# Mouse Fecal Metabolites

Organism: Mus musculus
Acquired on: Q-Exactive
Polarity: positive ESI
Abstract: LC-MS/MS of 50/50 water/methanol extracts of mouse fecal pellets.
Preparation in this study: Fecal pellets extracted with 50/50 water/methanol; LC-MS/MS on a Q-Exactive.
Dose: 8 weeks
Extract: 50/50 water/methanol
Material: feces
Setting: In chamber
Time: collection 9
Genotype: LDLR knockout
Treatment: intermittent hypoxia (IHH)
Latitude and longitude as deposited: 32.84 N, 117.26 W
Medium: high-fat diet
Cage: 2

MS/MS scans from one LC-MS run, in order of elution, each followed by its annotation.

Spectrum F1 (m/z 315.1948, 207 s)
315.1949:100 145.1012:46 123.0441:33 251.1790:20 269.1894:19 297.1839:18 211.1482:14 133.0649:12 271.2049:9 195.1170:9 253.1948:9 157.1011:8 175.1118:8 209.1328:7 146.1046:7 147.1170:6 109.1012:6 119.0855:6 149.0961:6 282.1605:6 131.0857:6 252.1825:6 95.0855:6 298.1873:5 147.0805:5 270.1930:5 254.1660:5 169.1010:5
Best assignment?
The ion is C20H27O3+.
Assigned peaks: 315.1949 precursor; 297.1839 C20H25O2+ (loss of H2O); 282.1605 C19H22O2+•; 271.2049 C19H27O+ (loss of CO2); 269.1894 C19H25O+ (loss of CH2O2); 254.1660 C18H22O+•; 253.1948 C19H25+ (loss of CH2O3); 251.1790 C19H23+ (loss of CH2O2 + H2O); 211.1482 C16H19+; 209.1328 C16H17+; 195.1170 C15H15+; 175.1118 C12H15O+; 169.1010 C13H13+; 157.1011 C12H13+; 149.0961 C10H13O+; 147.1170 C11H15+; 147.0805 C10H11O+; 145.1012 C11H13+; 133.0649 C9H9O+; 131.0857 C10H11+; 123.0441 C7H7O2+; 119.0855 C9H11+; 109.1012 C8H13+; 95.0855 C7H11+

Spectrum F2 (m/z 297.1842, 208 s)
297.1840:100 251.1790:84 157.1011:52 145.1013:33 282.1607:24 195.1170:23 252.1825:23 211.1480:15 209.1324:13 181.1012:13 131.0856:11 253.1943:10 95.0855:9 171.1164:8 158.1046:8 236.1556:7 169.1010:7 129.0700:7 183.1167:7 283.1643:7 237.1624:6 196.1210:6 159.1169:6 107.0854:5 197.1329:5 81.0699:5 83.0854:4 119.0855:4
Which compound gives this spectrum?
The ion is C20H25O2+.
Assigned peaks: 297.1840 precursor; 282.1607 C19H22O2+•; 253.1943 C19H25+ (loss of CO2); 251.1790 C19H23+ (loss of CH2O2); 211.1480 C16H19+ (loss of C4H6O2); 209.1324 C16H17+ (loss of C4H8O2); 197.1329 C15H17+; 195.1170 C15H15+; 183.1167 C14H15+; 181.1012 C14H13+; 171.1164 C13H15+; 169.1010 C13H13+; 159.1169 C12H15+; 157.1011 C12H13+; 145.1013 C11H13+; 131.0856 C10H11+; 129.0700 C10H9+; 119.0855 C9H11+; 107.0854 C8H11+; 95.0855 C7H11+; 83.0854 C6H11+; 81.0699 C6H9+

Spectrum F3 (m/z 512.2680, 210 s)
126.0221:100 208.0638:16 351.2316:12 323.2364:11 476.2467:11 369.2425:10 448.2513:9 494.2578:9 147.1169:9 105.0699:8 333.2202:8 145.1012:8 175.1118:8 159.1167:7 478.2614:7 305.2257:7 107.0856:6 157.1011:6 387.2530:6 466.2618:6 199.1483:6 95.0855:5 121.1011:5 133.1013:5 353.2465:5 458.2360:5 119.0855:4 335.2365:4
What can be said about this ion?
Level 3: related to the [M+H-H2O]+ ion of taurohyocholic acid, CC(CCC(=O)NCCS(=O)(=O)O)C1CCC2C3C(O)C(O)C4CC(O)CCC4(C)C3CCC12C, with +O -H2 (+13.9793 Da). Ion formula C26H42NO7S+. Treat the relationship as a lead only.
Assigned peaks: 494.2578 C26H40NO6S+ (loss of H2O); 476.2467 C26H38NO5S+ (loss of 2 H2O); 369.2425 C24H33O3+; 351.2316 C24H31O2+; 333.2202 C24H29O+; 208.0638 C7H14NO4S+; 199.1483 C15H19+; 175.1118 C12H15O+; 159.1167 C12H15+; 147.1169 C11H15+; 145.1012 C11H13+; 133.1013 C10H13+; 126.0221 C2H8NO3S+; 121.1011 C9H13+; 119.0855 C9H11+; 105.0699 C8H9+; 95.0855 C7H11+

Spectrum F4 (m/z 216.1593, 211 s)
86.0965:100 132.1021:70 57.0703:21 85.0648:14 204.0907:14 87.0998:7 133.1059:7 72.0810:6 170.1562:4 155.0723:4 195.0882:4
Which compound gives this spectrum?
Likely formula C11H21NO3 ([M+H]+, ion C11H22NO3+). Class: Carboxylic acids and derivatives.
Assigned peaks: 132.1021 C6H14NO2+ (loss of C5H8O); 86.0965 C5H12N+; 85.0648 C5H9O+; 72.0810 C4H10N+; 57.0703 C4H9+
Candidates for C11H21NO3 [M+H]+, with the chance of each: 4-methyl-2-(3-methylbutanoylamino)pentanoic acid, CC(C)CC(=O)NC(CC(C)C)C(=O)O (in silico) 0.05; 4-methyl-2-(2-methylbutanoylamino)pentanoic acid, CCC(C)C(=O)NC(CC(C)C)C(=O)O 0.05; none of these 0.90

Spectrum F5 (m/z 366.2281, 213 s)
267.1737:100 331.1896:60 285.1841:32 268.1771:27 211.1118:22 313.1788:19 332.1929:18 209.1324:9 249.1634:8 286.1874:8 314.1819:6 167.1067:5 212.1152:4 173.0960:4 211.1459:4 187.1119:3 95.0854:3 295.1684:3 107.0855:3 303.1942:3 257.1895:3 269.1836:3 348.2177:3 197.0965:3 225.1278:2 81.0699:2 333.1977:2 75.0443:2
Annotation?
Likely formula C20H28O5 ([M+NH4]+, ion C20H32NO5+). Class: Prenol lipids.
Assigned peaks: 331.1896 C20H27O4+ (loss of H2O + NH3); 313.1788 C20H25O3+ (loss of 2 H2O + NH3); 285.1841 C19H25O2+ (loss of CH7NO3); 267.1737 C19H23O+ (loss of CH9NO4); 249.1634 C19H21+; 167.1067 C10H15O2+

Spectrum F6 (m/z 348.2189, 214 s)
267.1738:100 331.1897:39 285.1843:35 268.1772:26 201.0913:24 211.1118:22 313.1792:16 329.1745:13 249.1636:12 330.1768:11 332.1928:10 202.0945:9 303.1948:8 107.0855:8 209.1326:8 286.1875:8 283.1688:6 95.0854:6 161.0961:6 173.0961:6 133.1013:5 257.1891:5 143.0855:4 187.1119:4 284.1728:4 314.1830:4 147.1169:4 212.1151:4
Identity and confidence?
Likely formula C20H26O4 ([M+NH4]+, ion C20H30NO4+).
Assigned peaks: 331.1897 C20H27O4+ (loss of NH3); 313.1792 C20H25O3+ (loss of H2O + NH3); 303.1948 C19H27O3+ (loss of CH3NO); 285.1843 C19H25O2+ (loss of CH5NO2); 283.1688 C19H23O2+ (loss of CH7NO2); 267.1738 C19H23O+ (loss of CH7NO3); 257.1891 C18H25O+ (loss of C2H5NO3); 249.1636 C19H21+ (loss of CH9NO4); 201.0913 C13H13O2+; 187.1119 C13H15O+; 173.0961 C12H13O+; 161.0961 C11H13O+; 147.1169 C11H15+; 143.0855 C11H11+; 133.1013 C10H13+; 107.0855 C8H11+; 95.0854 C7H11+
Candidates for C20H26O4 [M+NH4]+, with the chance of each: 15-Hydroxy-7-oxodehydroabietic acid, CC(C)(O)c1ccc2c(c1)C(=O)CC1C(C)(C(=O)O)CCCC21C 0.12; C=C1C(=O)C23CCC4C(C)(C(=O)O)CCCC4(C)C2=CCC1(O)C3 0.05; C=C1C(=O)C23CCC4C5(C)CCCC4(OC5=O)C2(C)CCC1(O)C3 0.04; none of these 0.79

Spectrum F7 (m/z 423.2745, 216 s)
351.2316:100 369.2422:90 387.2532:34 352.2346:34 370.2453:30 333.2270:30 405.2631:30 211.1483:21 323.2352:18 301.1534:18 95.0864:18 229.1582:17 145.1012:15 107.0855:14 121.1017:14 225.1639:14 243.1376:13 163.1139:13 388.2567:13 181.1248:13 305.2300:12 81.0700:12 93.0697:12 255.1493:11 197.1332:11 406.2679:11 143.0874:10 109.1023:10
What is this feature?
Likely formula C24H38O6 ([M+H]+, ion C24H39O6+). Class: Steroids and steroid derivatives.
Assigned peaks: 405.2631 C24H37O5+ (loss of H2O); 387.2532 C24H35O4+ (loss of 2 H2O); 369.2422 C24H33O3+ (loss of 3 H2O); 351.2316 C24H31O2+ (loss of H8O4); 333.2270 C17H33O6+ (loss of C7H6); 323.2352 C23H31O+; 229.1582 C16H21O+; 225.1639 C17H21+; 211.1483 C16H19+; 197.1332 C15H17+; 145.1012 C11H13+; 121.1017 C9H13+; 107.0855 C8H11+; 95.0864 C7H11+; 93.0697 C7H9+; 81.0700 C6H9+
Candidates for C24H38O6 [M+H]+, with the chance of each: CC(CCC(=O)O)C1CCC2C3C(O)CC4CC(O)CCC4(C)C3C(=O)C(O)C12C 0.23; CC(CCC(=O)O)C1CCC2C3C(=O)C(O)C4CC(O)CCC4(C)C3CC(O)C12C 0.14; CC(CCC(=O)O)C1CCC2C3C(O)CC4CC(O)CCC4(C)C3(O)CC(=O)C12C 0.04; none of these 0.59

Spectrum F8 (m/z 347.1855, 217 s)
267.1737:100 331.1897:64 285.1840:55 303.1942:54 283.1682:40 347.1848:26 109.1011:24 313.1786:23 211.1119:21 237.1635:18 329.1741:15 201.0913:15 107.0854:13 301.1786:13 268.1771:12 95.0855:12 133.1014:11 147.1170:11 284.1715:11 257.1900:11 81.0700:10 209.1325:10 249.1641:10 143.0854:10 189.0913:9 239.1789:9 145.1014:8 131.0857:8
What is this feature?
The ion is C20H27O5+.
Assigned peaks: 347.1848 precursor; 329.1741 C20H25O4+ (loss of H2O); 303.1942 C19H27O3+ (loss of CO2); 301.1786 C19H25O3+ (loss of CH2O2); 285.1840 C19H25O2+ (loss of CH2O3); 283.1682 C19H23O2+ (loss of CH2O2 + H2O); 267.1737 C19H23O+ (loss of CH4O4); 257.1900 C18H25O+ (loss of C2H2O4); 249.1641 C19H21+ (loss of CH6O5); 239.1789 C18H23+; 237.1635 C18H21+; 211.1119 C15H15O+; 209.1325 C16H17+; 201.0913 C13H13O2+; 189.0913 C12H13O2+; 147.1170 C11H15+; 145.1014 C11H13+; 143.0854 C11H11+; 133.1014 C10H13+; 131.0857 C10H11+; 109.1011 C8H13+; 107.0854 C8H11+; 95.0855 C7H11+; 81.0700 C6H9+

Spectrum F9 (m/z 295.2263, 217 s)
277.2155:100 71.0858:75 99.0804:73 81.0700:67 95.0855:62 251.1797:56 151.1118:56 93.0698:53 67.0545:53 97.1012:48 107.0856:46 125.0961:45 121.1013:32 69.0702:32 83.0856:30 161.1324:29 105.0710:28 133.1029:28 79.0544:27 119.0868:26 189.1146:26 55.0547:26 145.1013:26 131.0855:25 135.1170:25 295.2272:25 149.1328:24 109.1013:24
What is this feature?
The ion is C18H31O3+.
Assigned peaks: 295.2272 precursor; 277.2155 C18H29O2+ (loss of H2O); 161.1324 C12H17+; 151.1118 C10H15O+; 149.1328 C11H17+; 145.1013 C11H13+; 135.1170 C10H15+; 131.0855 C10H11+; 125.0961 C8H13O+; 121.1013 C9H13+; 109.1013 C8H13+; 107.0856 C8H11+; 99.0804 C6H11O+; 97.1012 C7H13+; 95.0855 C7H11+; 93.0698 C7H9+; 83.0856 C6H11+; 81.0700 C6H9+; 79.0544 C6H7+; 71.0858 C5H11+; 69.0702 C5H9+; 67.0545 C5H7+; 55.0547 C4H7+

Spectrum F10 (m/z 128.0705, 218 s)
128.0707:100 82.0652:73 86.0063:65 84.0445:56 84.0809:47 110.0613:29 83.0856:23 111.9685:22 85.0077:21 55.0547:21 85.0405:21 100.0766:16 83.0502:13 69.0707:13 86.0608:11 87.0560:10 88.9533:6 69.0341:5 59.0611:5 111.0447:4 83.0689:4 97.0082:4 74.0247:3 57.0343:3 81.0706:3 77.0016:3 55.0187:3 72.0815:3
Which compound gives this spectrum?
The ion is C6H10NO2+.
Assigned peaks: 128.0707 precursor; 111.0447 C6H7O2+ (loss of NH3); 100.0766 C5H10NO+ (loss of CO); 86.0608 C4H8NO+ (loss of C2H2O); 84.0809 C5H10N+ (loss of CO2); 84.0445 C4H6NO+ (loss of C2H4O); 82.0652 C5H8N+ (loss of CH2O2); 74.0247 C2H4NO2+ (loss of C4H6); 72.0815 C4H10N+ (loss of C2O2); 69.0707 C5H9+ (loss of CHNO2); 69.0341 C4H5O+ (loss of C2H5NO); 57.0343 C3H5O+ (loss of C3H5NO); 55.0547 C4H7+ (loss of C2H3NO2); 55.0187 C3H3O+ (loss of C3H7NO)

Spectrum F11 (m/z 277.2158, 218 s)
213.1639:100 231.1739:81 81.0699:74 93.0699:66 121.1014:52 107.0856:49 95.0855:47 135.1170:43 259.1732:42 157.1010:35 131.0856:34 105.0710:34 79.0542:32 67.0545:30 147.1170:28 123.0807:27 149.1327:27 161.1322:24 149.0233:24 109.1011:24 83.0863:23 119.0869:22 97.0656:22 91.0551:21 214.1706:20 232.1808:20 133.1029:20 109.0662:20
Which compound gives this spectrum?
Unknown.

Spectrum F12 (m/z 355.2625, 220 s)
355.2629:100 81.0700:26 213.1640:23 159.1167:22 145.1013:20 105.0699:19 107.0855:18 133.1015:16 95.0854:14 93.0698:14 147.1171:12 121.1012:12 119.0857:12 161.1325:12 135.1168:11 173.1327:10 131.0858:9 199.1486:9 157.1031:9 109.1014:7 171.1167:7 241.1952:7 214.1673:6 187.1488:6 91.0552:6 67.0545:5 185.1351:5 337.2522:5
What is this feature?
The ion is C24H35O2+. Class: Steroids and steroid derivatives.
Assigned peaks: 355.2629 precursor; 337.2522 C24H33O+ (loss of H2O); 241.1952 C18H25+; 213.1640 C16H21+; 199.1486 C15H19+; 187.1488 C14H19+; 173.1327 C13H17+; 171.1167 C13H15+; 161.1325 C12H17+; 159.1167 C12H15+; 147.1171 C11H15+; 145.1013 C11H13+; 135.1168 C10H15+; 133.1015 C10H13+; 131.0858 C10H11+; 121.1012 C9H13+; 119.0857 C9H11+; 109.1014 C8H13+; 107.0855 C8H11+; 105.0699 C8H9+; 95.0854 C7H11+; 93.0698 C7H9+; 81.0700 C6H9+; 67.0545 C5H7+
